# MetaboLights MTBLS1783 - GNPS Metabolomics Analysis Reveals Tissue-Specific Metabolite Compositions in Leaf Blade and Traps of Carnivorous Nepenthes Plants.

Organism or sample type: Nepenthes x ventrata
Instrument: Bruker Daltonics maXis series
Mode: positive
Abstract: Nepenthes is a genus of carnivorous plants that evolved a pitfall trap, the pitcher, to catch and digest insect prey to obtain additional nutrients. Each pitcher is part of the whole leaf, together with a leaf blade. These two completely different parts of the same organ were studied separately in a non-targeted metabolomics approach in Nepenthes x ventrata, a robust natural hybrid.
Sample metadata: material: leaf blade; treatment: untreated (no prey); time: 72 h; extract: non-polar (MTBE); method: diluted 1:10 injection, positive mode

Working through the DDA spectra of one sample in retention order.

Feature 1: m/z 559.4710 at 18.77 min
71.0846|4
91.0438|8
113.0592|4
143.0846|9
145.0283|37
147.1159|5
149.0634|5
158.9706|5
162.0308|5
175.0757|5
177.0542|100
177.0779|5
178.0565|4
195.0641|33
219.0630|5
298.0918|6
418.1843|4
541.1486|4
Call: The ion is C36H63O4+. Class: Cinnamic acids and derivatives. (p = 0.99).
Annotated peaks: 71.0846: C5H11+; 113.0592: C6H9O2+; 143.0846: C11H11+; 145.0283: C9H5O2+; 147.1159: C11H15+; 175.0757: C11H11O2+; 177.0542: C10H9O3+; 195.0641: C10H11O4+

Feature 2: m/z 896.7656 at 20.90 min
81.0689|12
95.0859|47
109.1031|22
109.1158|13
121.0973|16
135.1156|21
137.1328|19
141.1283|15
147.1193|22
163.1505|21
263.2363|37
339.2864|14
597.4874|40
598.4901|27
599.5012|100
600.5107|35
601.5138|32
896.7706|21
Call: Level 3: TG 54:6 | C57H98O6 | [M+NH4]+.
Annotated peaks: 81.0689: C6H9+; 95.0859: C7H11+; 137.1328: C10H17+; 263.2363: C18H31O+; 597.4874: C39H65O4+; 599.5012: C39H67O4+; 600.5107: C39H68O4+•; 896.7706: C57H102NO6+ (precursor)

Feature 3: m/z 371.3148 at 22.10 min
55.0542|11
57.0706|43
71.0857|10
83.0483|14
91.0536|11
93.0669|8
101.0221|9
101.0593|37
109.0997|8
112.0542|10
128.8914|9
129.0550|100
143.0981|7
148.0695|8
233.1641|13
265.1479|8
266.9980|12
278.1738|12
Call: The ion is C22H43O4+. (p = 1.00).
Annotated peaks: 55.0542: C4H7+; 57.0706: C4H9+; 71.0857: C5H11+; 83.0483: C5H7O+; 91.0536: C7H7+; 101.0593: C5H9O2+; 129.0550: C6H9O3+

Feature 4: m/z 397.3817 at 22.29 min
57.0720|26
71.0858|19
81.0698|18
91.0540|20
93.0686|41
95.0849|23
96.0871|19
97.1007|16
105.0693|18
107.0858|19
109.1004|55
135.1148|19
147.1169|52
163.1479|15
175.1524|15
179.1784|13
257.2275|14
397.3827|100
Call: The ion is C29H49+. (p = 0.94).
Annotated peaks: 71.0858: C5H11+; 81.0698: C6H9+; 91.0540: C7H7+; 95.0849: C7H11+; 97.1007: C7H13+; 105.0693: C8H9+; 107.0858: C8H11+; 109.1004: C8H13+; 147.1169: C11H15+; 163.1479: C12H19+; 179.1784: C13H23+; 257.2275: C19H29+; 397.3827: C29H49+ (precursor)

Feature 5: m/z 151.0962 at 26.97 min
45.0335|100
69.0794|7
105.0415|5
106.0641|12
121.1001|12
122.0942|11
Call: Ion C6H15O4+, likely [M+H]+ of C6H14O4; structure open. (p = 0.92).
Annotated peaks: 45.0335: C2H5O+
Candidates for C6H14O4 [M+H]+, with the chance of each: Triethylene glycol, OCCOCCOCCO: 0.44; 4-methoxypentane-1,2,3-triol, COC(C)C(O)C(O)CO: 0.16; 4-methylpentane-1,2,3,4-tetrol, CC(C)(O)C(O)C(O)CO: 0.05; none of these: 0.35
